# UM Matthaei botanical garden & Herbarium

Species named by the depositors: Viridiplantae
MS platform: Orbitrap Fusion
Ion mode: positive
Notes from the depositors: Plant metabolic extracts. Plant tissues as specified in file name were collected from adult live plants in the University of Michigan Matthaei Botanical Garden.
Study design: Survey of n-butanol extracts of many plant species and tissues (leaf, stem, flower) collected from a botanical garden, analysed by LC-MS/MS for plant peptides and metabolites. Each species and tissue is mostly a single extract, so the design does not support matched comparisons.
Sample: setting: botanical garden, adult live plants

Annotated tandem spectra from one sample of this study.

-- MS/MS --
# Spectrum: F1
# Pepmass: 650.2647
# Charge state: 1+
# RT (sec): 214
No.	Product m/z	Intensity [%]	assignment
1	85.0288	13	C4H5O2+
2	105.0185	14	C3H5O4+
3	109.0286	6	C6H5O2+
4	127.0389	18	C6H7O3+
5	145.0493	9	C6H9O4+
6	165.0908	48	C10H13O2+
7	205.1220	100	C13H17O2+
8	223.1324	13	C13H19O3+
9	231.0496	7	C9H11O7+
10	367.1747	8	C19H27O7+
Call: C28H44NO16+; most likely C28H40O16 as [M+NH4]+. No structure assigned.

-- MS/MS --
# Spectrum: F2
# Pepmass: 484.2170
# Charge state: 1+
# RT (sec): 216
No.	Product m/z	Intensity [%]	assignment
1	84.0812	100
2	144.1015	10
3	197.0807	6	C10H13O4+
4	270.1317	3
5	288.1437	29	C13H22NO6+
6	484.2166	46	C23H34NO10+ (precursor)
Call: Level 4: C23H34NO10+.

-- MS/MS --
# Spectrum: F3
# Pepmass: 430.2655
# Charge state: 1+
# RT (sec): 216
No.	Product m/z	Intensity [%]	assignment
1	86.0968	100	C5H12N+
2	133.0606	40	C4H9N2O3+
3	157.1335	19	C8H17N2O+
4	185.1281	74	C9H17N2O2+
5	229.1182	17	C10H17N2O4+
6	246.1443	60	C10H20N3O4+
7	253.1913	6	C14H25N2O2+
8	298.2122	12	C15H28N3O3+
9	317.1819	5	C13H25N4O5+
10	430.2659	4	C19H36N5O6+ (precursor)
Call: C19H36N5O6+; most likely C19H35N5O6 as [M+H]+. No structure assigned.

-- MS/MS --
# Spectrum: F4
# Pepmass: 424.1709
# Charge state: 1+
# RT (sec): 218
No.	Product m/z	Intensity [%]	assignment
1	84.0448	16	C4H6NO+
2	102.0552	77	C4H8NO2+
3	120.0808	17	C8H10N+
4	130.0499	29	C5H8NO3+
5	166.0860	56	C9H12NO2+
6	231.1127	45	C13H15N2O2+
7	241.0811	12	C10H13N2O5+
8	259.0912	59
9	277.1180	100	C14H17N2O4+
10	424.1715	6	C19H26N3O8+ (precursor)
Call: C19H26N3O8+; most likely C19H25N3O8 as [M+H]+. No structure assigned.
Structure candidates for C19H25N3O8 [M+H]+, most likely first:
Glu-Glu-Phe, NC(CCC(=O)O)C(=O)NC(CCC(=O)O)C(=O)NC(Cc1ccccc1)C(=O)O: 23%
Glu-Phe-Glu, NC(CCC(=O)O)C(=O)NC(Cc1ccccc1)C(=O)NC(CCC(=O)O)C(=O)O: 6%
something else: 71%

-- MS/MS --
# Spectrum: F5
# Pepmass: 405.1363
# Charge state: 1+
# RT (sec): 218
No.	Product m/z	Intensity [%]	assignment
1	86.0969	3
2	157.0833	9	C6H14NaO3+
3	199.1324	5	C11H19O3+
4	319.1356	21	C12H24NaO8+
5	361.1461	100	C14H26NaO9+
6	405.1357	78	C15H26NaO11+ (precursor)
Call: C15H26NaO11+; most likely C15H26O11 as [M+Na]+. No structure assigned.

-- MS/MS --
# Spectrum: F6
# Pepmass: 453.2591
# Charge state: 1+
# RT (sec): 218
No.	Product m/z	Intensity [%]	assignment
1	85.0288	2
2	273.1955	80	C17H25N2O+
3	291.2061	100	C17H27N2O2+
4	453.2616	2	C23H37N2O7+ (precursor)
Call: C23H37N2O7+; most likely C23H36N2O7 as [M+H]+. No structure assigned. Class: Fatty Acyls.
Structure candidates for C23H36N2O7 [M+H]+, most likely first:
CC(CCCCCC(=O)N1CCCC1c1cccnc1)OC1OC(CO)C(O)C(O)C1O (in silico): 15%
CCCCCC(CC(=O)N1CCCC1c1cccnc1)OC1OC(CO)C(O)C(O)C1O (in silico): 5%
something else: 80%

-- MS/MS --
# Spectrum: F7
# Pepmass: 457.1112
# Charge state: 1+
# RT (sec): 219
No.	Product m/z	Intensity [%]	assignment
1	81.0340	9	C5H5O+
2	117.0547	12	C5H9O3+
3	243.0872	35
4	341.1239	11
5	359.1342	62	C17H19N4O5+
6	396.0951	14	C16H19N3O7P+
7	414.1051	15	C16H21N3O8P+
8	421.0891	11
9	439.1006	100	C17H20N4O8P+
10	457.1108	35	C17H22N4O9P+ (precursor)
Call: Level 2: flavin mononucleotide | C17H21N4O9P | [M+H]+ | Cc1cc2nc3c(=O)[nH]c(=O)nc-3n(CC(O)C(O)C(O)COP(=O)(O)O)c2cc1C. Belongs to Nucleosides, nucleotides, and analogues / Flavin nucleotides.

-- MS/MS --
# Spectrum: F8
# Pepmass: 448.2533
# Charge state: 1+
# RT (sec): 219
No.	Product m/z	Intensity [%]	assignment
1	143.0852	12	C11H11+
2	145.1008	12	C11H13+
3	157.1010	16	C12H13+
4	159.1165	29	C12H15+
5	171.1165	16	C13H15+
6	175.1116	24	C12H15O+
7	187.1475	17	C14H19+
8	197.1322	46	C15H17+
9	215.1427	100	C15H19O+
10	233.1532	57	C15H21O2+
Call: The ion is C21H38NO9+. Class: Prenol lipids.

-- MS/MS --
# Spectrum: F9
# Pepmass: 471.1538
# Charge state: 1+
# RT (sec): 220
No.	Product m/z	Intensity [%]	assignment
1	76.0221	22	C2H6NS+
2	86.0968	9	C5H12N+
3	133.0610	4	C4H9N2O3+
4	145.0607	5	C5H9N2O3+
5	162.0218	28	C5H8NO3S+
6	179.0482	100
7	239.0844	48	C11H15N2O2S+
8	308.0919	4
9	342.1114	45	C14H20N3O5S+
10	471.1476	7
Call: C19H27N4O8S+; most likely C19H26N4O8S as [M+H]+. No structure assigned. Class: Carboxylic acids and derivatives.
Structure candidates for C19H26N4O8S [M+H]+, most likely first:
NC(CCC(=O)NC(CSC(=O)NCCc1ccc(O)cc1)C(=O)NCC(=O)O)C(=O)O (in silico): 16%
something else: 84%

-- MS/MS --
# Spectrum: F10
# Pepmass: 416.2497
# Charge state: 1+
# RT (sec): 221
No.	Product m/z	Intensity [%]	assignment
1	86.0968	36	C5H12N+
2	87.0557	35	C3H7N2O+
3	157.1333	70	C8H17N2O+
4	185.1282	54	C9H17N2O2+
5	186.1237	15	C8H16N3O2+
6	198.0758	27	C9H12NO4+
7	215.1023	69	C9H15N2O4+
8	232.1288	100	C9H18N3O4+
9	299.1706	18	C13H23N4O4+
10	300.1548	33	C13H22N3O5+
Call: C18H34N5O6+; most likely C18H33N5O6 as [M+H]+. No structure assigned. Class: Polypeptides.
Structure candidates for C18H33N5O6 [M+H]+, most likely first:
CC(C)CC(NC(=O)C(C)N)C(=O)NC(CC(N)=O)C(=O)NC(C(=O)O)C(C)C (in silico): 10%
something else: 90%

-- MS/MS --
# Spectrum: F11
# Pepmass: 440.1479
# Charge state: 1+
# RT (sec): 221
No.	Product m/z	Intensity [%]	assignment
1	235.1072	11	C12H15N2O3+
2	285.1228	23	C16H17N2O3+
3	301.1177	49	C16H17N2O4+
4	317.1364	31	C16H19N3O4+•
5	319.1287	10	C16H19N2O5+
6	362.1158	12	C17H20N3O4S+
7	404.1266	36	C19H22N3O5S+
8	405.1106	14	C19H21N2O6S+
9	422.1372	100	C19H24N3O6S+
10	423.1210	11	C19H23N2O7S+
Call: C19H26N3O7S+; most likely C19H25N3O7S as [M+H]+. No structure assigned.

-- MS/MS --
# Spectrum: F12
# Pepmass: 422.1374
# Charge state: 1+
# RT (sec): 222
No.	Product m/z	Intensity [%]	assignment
1	235.1075	21	C12H15N2O3+
2	259.1077	15	C14H15N2O3+
3	283.1067	13	C16H15N2O3+
4	285.1228	40	C16H17N2O3+
5	301.1180	100	C16H17N2O4+
6	317.1369	52	C16H19N3O4+•
7	319.1290	17	C16H19N2O5+
8	362.1161	25	C17H20N3O4S+
9	404.1275	50	C19H22N3O5S+
10	422.1379	97	C19H24N3O6S+ (precursor)
Call: The ion is C19H24N3O6S+. Class: Carboxylic acids and derivatives.

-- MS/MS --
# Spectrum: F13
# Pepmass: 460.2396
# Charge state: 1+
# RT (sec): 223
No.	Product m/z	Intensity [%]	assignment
1	72.0813	73	C4H10N+
2	86.0969	34	C5H12N+
3	131.1180	10	C6H15N2O+
4	184.0715	11	C7H10N3O3+
5	202.0818	24	C7H12N3O4+
6	230.0767	100	C8H12N3O5+
7	231.1693	17
8	242.1493	15	C11H20N3O3+
9	312.1211	9
10	329.1452	54	C13H21N4O6+
Call: C19H34N5O8+; most likely C19H33N5O8 as [M+H]+. No structure assigned.
Structure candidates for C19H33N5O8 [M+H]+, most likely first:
CC(C)CC(NC(=O)C(NC(=O)C(CC(=O)O)NC(=O)C(N)CC(N)=O)C(C)C)C(=O)O (in silico): 9%
CCC(C)C(NC(=O)C(NC(=O)C(CC(=O)O)NC(=O)C(N)CC(N)=O)C(C)C)C(=O)O (in silico): 3%
something else: 88%

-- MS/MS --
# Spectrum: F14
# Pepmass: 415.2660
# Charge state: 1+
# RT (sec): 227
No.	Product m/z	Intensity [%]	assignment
1	70.0657	2	C4H8N+
2	86.0968	21	C5H12N+
3	130.0862	4	C6H12NO2+
4	156.1130	6	C7H14N3O+
5	172.1078	15	C7H14N3O2+
6	189.1337	1	C7H17N4O2+
7	215.1383	3	C10H19N2O3+
8	227.1380	2
9	285.1916	16	C13H25N4O3+
10	415.2657	100	C18H35N6O5+ (precursor)
Call: C18H35N6O5+; most likely C18H34N6O5 as [M+H]+. No structure assigned. Class: Polypeptides.

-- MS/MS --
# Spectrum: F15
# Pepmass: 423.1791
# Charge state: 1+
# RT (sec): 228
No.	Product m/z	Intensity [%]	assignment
1	102.0374	4
2	131.0632	5	C5H11N2S+
3	149.0742	50	C5H13N2OS+
4	180.0653	12	C9H10NO3+
5	198.0763	5	C9H12NO4+
6	231.1157	5	C10H19N2O2S+
7	261.1260	4
8	275.1048	4
9	293.1160	100	C11H21N2O5S+
10	405.1684	38	C17H29N2O7S+
Call: C17H31N2O8S+; most likely C17H30N2O8S as [M+H]+. No structure assigned.
Structure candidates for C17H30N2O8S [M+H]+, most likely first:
CC(C)(CO)C(O)C(=O)NCCC(=O)NCCSC(=O)CC(O)CCC(=O)O: 11%
CC(O)(CC(=O)O)CC(=O)SCCNC(=O)CCNC(=O)C(O)C(C)(C)CO (in silico): 5%
something else: 84%

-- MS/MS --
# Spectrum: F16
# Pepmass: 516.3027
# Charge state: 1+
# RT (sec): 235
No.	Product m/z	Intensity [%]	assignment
1	72.0813	17	C4H10N+
2	86.0968	63	C5H12N+
3	185.1646	55	C10H21N2O+
4	191.0659	16	C6H11N2O5+
5	201.1228	9	C9H17N2O3+
6	213.1594	100	C11H21N2O2+
7	227.1756	8	C12H23N2O2+
8	229.1180	35	C10H17N2O4+
9	304.1497	33	C12H22N3O6+
10	326.2433	13	C17H32N3O3+
Call: C23H42N5O8+; most likely C23H41N5O8 as [M+H]+. No structure assigned. Class: Polypeptides.

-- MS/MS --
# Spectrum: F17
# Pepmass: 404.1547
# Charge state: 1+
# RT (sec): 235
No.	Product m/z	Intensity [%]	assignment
1	85.0289	90	C4H5O2+
2	97.0287	22	C5H5O2+
3	105.0185	86	C3H5O4+
4	109.0286	28	C6H5O2+
5	121.0648	24	C8H9O+
6	127.0390	100	C6H7O3+
7	145.0494	57	C6H9O4+
8	159.0286	22	C6H7O5+
9	189.0391	21	C7H9O6+
10	231.0495	34	C9H11O7+
Call: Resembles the [M+NH4]+ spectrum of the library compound (Cc1cc(OC2OC(COC(=O)CC(=O)O)C(O)C(O)C2O)c(C(C)C)cc1O, m/z 432.1864); the precursor differs by -C2H4. That gives C17H22O10 ([M+NH4]+). The formula is firmer than the structure.

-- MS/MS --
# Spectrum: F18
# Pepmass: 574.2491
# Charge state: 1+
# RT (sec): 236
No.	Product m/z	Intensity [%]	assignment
1	137.0596	7	C8H9O2+
2	155.0701	7	C8H11O3+
3	165.0544	5	C9H9O3+
4	165.0907	4
5	169.0857	7	C9H13O3+
6	179.0700	29	C10H11O3+
7	181.0857	44	C10H13O3+
8	197.0806	100	C10H13O4+
9	327.1222	6
10	329.1378	7
Call: C26H40NO13+; most likely C26H36O13 as [M+NH4]+. No structure assigned.

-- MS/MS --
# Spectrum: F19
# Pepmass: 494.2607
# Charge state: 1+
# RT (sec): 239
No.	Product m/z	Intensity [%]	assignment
1	101.0713	66	C4H9N2O+
2	166.0861	19	C9H12NO2+
3	173.1284	71	C8H17N2O2+
4	201.1234	34	C9H17N2O3+
5	211.0964	80	C11H15O4+
6	231.1117	21	C11H13N5O+•
7	276.1340	100	C14H18N3O3+
8	277.1178	79	C14H17N2O4+
9	294.1447	50	C14H20N3O4+
10	329.1806	16
Call: C23H36N5O7+; most likely C23H35N5O7 as [M+H]+. No structure assigned.
Structure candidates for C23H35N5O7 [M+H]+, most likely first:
CC(C)C(NC(=O)C(N)C(C)O)C(=O)NC(CCC(N)=O)C(=O)NC(Cc1ccccc1)C(=O)O (in silico): 20%
something else: 80%

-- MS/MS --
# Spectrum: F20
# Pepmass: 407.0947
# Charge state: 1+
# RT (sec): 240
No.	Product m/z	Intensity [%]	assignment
1	139.0385	8	C7H7O3+
2	139.0753	7	C8H11O2+
3	151.0389	10	C8H7O3+
4	166.0860	8
5	181.0856	38	C10H13O3+
6	194.0807	8
7	195.0646	8	C10H11O4+
8	245.0417	64	C11H10NaO5+
9	345.0963	10
10	407.0940	100	C17H20NaO10+ (precursor)
Call: C17H20NaO10+; most likely C17H20O10 as [M+Na]+. No structure assigned.

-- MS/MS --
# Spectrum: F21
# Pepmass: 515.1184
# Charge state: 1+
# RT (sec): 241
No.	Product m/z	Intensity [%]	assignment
1	86.0969	5
2	163.0387	4	C9H7O3+
3	270.1822	3
4	277.0489	3
5	295.0598	15	C17H11O5+
6	323.0545	100	C18H11O6+
7	323.1372	22
8	469.1974	6
9	497.1077	4
10	497.1916	3
Call: The ion is C25H23O12+.

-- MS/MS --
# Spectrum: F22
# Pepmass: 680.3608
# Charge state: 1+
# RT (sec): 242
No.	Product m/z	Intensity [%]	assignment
1	86.0968	38	C5H12N+
2	120.0808	74	C8H10N+
3	185.1647	77	C10H21N2O+
4	189.0867	53	C7H13N2O4+
5	213.1596	97	C11H21N2O2+
6	216.0976	52	C8H14N3O4+
7	262.1181	100	C13H16N3O3+
8	303.1294	47
9	363.1662	32	C17H23N4O5+
10	450.1978	40	C20H28N5O7+
Call: C31H50N7O10+; most likely C31H49N7O10 as [M+H]+. No structure assigned. Class: Carboxylic acids and derivatives.

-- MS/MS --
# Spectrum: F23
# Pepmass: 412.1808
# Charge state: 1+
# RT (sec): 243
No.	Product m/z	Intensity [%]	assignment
1	83.0860	11	C6H11+
2	85.0288	20	C4H5O2+
3	105.0185	26	C3H5O4+
4	109.0286	13	C6H5O2+
5	111.0805	12	C7H11O+
6	127.0390	35	C6H7O3+
7	129.0910	100	C7H13O2+
8	145.0494	14	C6H9O4+
9	147.1014	31	C7H15O3+
10	231.0496	13
Call: C16H30NO11+; most likely C16H26O11 as [M+NH4]+. No structure assigned.

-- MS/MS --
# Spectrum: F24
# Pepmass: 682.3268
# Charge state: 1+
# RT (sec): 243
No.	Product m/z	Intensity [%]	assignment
1	85.0289	10	C4H5O2+
2	95.0858	5	C7H11+
3	105.0184	10	C3H5O4+
4	127.0389	16	C6H7O3+
5	145.0494	10	C6H9O4+
6	161.1322	57	C12H17+
7	201.1635	100	C15H21+
8	203.1792	65	C15H23+
9	219.1740	32	C15H23O+
10	231.0496	8	C9H11O7+
Call: C30H52NO16+; most likely C30H48O16 as [M+NH4]+. No structure assigned.

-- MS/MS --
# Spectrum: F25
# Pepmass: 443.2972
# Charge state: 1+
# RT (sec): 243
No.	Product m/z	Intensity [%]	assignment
1	70.0657	2	C4H8N+
2	86.0968	22	C5H12N+
3	128.1069	3	C7H14NO+
4	156.1130	6	C7H14N3O+
5	158.0923	4	C6H12N3O2+
6	175.1187	21	C6H15N4O2+
7	269.1855	2	C14H25N2O3+
8	271.1761	16	C12H23N4O3+
9	425.2849	2
10	443.2970	100	C20H39N6O5+ (precursor)
Call: C20H39N6O5+; most likely C20H38N6O5 as [M+H]+. No structure assigned.
Structure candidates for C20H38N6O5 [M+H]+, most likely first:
Leupeptin acid, CC(=O)NC(CC(C)C)C(=O)NC(CC(C)C)C(=O)NC(CCCN=C(N)N)C(=O)O: 30%
something else: 70%

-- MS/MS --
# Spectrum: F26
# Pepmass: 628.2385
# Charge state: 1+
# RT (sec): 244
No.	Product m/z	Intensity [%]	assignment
1	85.0290	5	C4H5O2+
2	121.0648	14	C8H9O+
3	151.0754	8	C9H11O2+
4	164.0703	21	C9H10NO2+
5	243.1011	10	C15H15O3+
6	271.0966	21	C16H15O4+
7	301.1066	53	C17H17O5+
8	303.1224	100	C17H19O5+
9	329.1010	26	C18H17O6+
10	466.1854	53	C26H28NO7+
Call: C32H38NO12+; most likely C32H37NO12 as [M+H]+. No structure assigned.

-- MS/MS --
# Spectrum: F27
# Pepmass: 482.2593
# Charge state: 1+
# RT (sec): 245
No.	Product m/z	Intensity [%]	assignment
1	73.0289	27	C3H5O2+
2	85.0288	34	C4H5O2+
3	93.0701	50	C7H9+
4	97.0286	28	C5H5O2+
5	107.0856	66	C8H11+
6	115.0390	23	C5H7O3+
7	127.0388	20	C6H7O3+
8	133.0493	32	C5H9O4+
9	135.1166	100	C10H15+
10	145.0493	32	C6H9O4+
Call: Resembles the [M+NH4]+ spectrum of [(1S,5R)-6,6-Dimethylbicyclo[3.1.1]hept-2-en-2-yl]methyl 6-O-alpha-L-arabinopyranosyl-beta-D-glucopyranoside (CC1(C)C2CC=C(COC3OC(COC4OCC(O)C(O)C4O)C(O)C(O)C3O)C1C2, m/z 464.2490); the precursor differs by +H2O. Ion formula C21H40NO11+. The scaffold is a hypothesis.

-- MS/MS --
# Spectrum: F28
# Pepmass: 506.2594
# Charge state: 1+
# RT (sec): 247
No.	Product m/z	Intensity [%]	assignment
1	95.0859	7	C7H11+
2	131.0855	7	C10H11+
3	133.1012	4	C10H13+
4	145.1011	13	C11H13+
5	159.1168	6	C12H15+
6	161.1324	7	C12H17+
7	177.0544	8	C10H9O3+
8	187.1479	100	C14H19+
9	189.1638	9	C14H21+
10	205.1585	51	C14H21O+
Call: C23H40NO11+; most likely C23H36O11 as [M+NH4]+. No structure assigned.

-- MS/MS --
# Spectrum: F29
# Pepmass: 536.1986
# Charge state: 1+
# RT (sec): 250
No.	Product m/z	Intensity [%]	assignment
1	85.0289	60	C4H5O2+
2	91.0547	100	C7H7+
3	97.0288	19	C5H5O2+
4	105.0186	83	C3H5O4+
5	109.0288	26	C6H5O2+
6	127.0390	83	C6H7O3+
7	145.0494	38	C6H9O4+
8	177.0539	28	C10H9O3+
9	231.0494	38	C9H11O7+
10	235.1690	25	C15H23O2+
Call: C22H34NO14+; most likely C22H30O14 as [M+NH4]+. No structure assigned. Class: Organooxygen compounds.

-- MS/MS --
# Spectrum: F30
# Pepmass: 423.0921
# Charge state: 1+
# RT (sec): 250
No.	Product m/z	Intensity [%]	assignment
1	81.0341	7	C5H5O+
2	85.0288	6	C4H5O2+
3	97.0287	13	C5H5O2+
4	105.0337	100	C7H5O+
5	109.0286	19	C6H5O2+
6	123.0442	12	C7H7O2+
7	127.0390	16	C6H7O3+
8	157.0131	14	C6H5O5+
9	249.0754	41	C13H13O5+
10	267.0859	5	C13H15O6+
Call: C19H19O11+; most likely C19H18O11 as [M+H]+. No structure assigned. Class: Organooxygen compounds.
Structure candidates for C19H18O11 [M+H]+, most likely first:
O=C(OCC1OC(Oc2c(C(=O)O)occc2=O)C(O)C(O)C1O)c1ccccc1 (in silico): 20%
something else: 80%

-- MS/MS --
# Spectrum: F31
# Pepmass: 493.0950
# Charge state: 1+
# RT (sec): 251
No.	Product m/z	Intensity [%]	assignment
1	227.0520	3
2	245.0417	100	C11H10NaO5+
3	263.0520	3
4	271.0424	8	C9H12NaO8+
5	407.0945	25	C17H20NaO10+
6	431.0958	3
7	449.1048	77	C19H22NaO11+
8	493.0947	70	C20H22NaO13+ (precursor)
Call: C20H22NaO13+; most likely C20H22O13 as [M+Na]+. No structure assigned.

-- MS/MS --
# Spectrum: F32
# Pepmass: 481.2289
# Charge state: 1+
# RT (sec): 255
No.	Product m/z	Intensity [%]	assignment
1	86.0968	5	C5H12N+
2	120.0808	100	C8H10N+
3	173.1282	48	C8H17N2O2+
4	201.1230	29	C9H17N2O3+
5	281.1127	57	C13H17N2O5+
6	301.1175	2
7	301.2270	6	C19H29N2O+
8	303.1699	3
9	319.2374	36	C19H31N2O2+
10	348.1913	3
Call: C22H33N4O8+; most likely C22H32N4O8 as [M+H]+. No structure assigned. Class: Polypeptides.
Structure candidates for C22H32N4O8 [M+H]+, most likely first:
CC(C)CC(NC(=O)C(N)CO)C(=O)NC(Cc1ccccc1)C(=O)NC(CC(=O)O)C(=O)O (in silico): 15%
CCC(C)C(NC(=O)C(N)CO)C(=O)NC(Cc1ccccc1)C(=O)NC(CC(=O)O)C(=O)O (in silico): 6%
something else: 79%

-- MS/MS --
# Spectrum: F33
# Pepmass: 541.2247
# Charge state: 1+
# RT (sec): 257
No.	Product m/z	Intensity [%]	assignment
1	86.0969	2
2	219.1015	2	C13H15O3+
3	220.1045	1
4	275.1616	1
5	437.2104	1
6	455.2235	4
7	479.2242	7	C23H36NaO9+
8	497.2353	25	C23H38NaO10+
9	523.2156	11	C24H36NaO11+
10	541.2250	100	C24H38NaO12+ (precursor)
Call: C24H38NaO12+; most likely C24H38O12 as [M+Na]+. No structure assigned.

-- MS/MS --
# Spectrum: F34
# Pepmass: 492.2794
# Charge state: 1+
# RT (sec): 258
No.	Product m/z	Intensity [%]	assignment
1	85.0288	6	C4H5O2+
2	119.0855	5	C9H11+
3	143.0853	10	C11H11+
4	157.1016	6	C12H13+
5	159.1166	83	C12H15+
6	161.1322	17	C12H17+
7	191.1431	6	C13H19O+
8	199.1479	100	C15H19+
9	201.1638	15	C15H21+
10	217.1585	53	C15H21O+
Call: C23H42NO10+; most likely C23H38O10 as [M+NH4]+. No structure assigned. Class: Prenol lipids.

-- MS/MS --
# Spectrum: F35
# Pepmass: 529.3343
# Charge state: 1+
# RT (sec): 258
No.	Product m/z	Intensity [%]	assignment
1	86.0968	100	C5H12N+
2	157.1333	22	C8H17N2O+
3	185.1282	84	C9H17N2O2+
4	215.1024	26	C9H15N2O4+
5	228.1340	52	C10H18N3O3+
6	232.1288	66	C9H18N3O4+
7	298.2124	21	C15H28N3O3+
8	345.2125	22	C15H29N4O5+
9	399.2243	12	C18H31N4O6+
10	413.2392	16	C19H33N4O6+
Call: C24H45N6O7+; most likely C24H44N6O7 as [M+H]+. No structure assigned.

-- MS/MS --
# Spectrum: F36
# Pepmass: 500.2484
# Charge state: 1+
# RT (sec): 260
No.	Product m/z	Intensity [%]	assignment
1	85.0288	57	C4H5O2+
2	97.0287	24	C5H5O2+
3	105.0185	39	C3H5O4+
4	109.0286	21	C6H5O2+
5	127.0389	66	C6H7O3+
6	145.0494	38	C6H9O4+
7	159.0286	21	C6H7O5+
8	199.1479	100	C15H19+
9	217.1584	44	C15H21O+
10	231.0497	20	C9H11O7+
Call: C24H38NO10+; most likely C24H34O10 as [M+NH4]+. No structure assigned.

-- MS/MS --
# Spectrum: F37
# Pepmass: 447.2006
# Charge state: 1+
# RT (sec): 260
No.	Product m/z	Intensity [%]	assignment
1	85.0289	71	C4H5O2+
2	157.1010	71	C12H13+
3	173.1322	72	C13H17+
4	187.1477	70	C14H19+
5	199.1479	72	C15H19+
6	211.1479	84	C16H19+
7	223.1479	80	C17H19+
8	307.1689	78	C21H23O2+
9	325.1788	71	C21H25O3+
10	447.2003	100	C24H31O8+ (precursor)
Call: The ion is C24H31O8+.

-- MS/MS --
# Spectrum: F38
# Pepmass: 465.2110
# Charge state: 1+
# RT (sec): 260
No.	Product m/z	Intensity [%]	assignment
1	85.0288	78	C4H5O2+
2	105.0184	38	C3H5O4+
3	109.0286	40	C6H5O2+
4	127.0389	100	C6H7O3+
5	145.0495	38	C6H9O4+
6	157.1008	27	C12H13+
7	159.0285	37	C6H7O5+
8	159.1166	54	C12H15+
9	199.1481	54	C15H19+
10	201.1637	60	C15H21+
Call: Formula C24H32O9 ([M+H]+), rings plus double bonds: 9. No structure assigned.
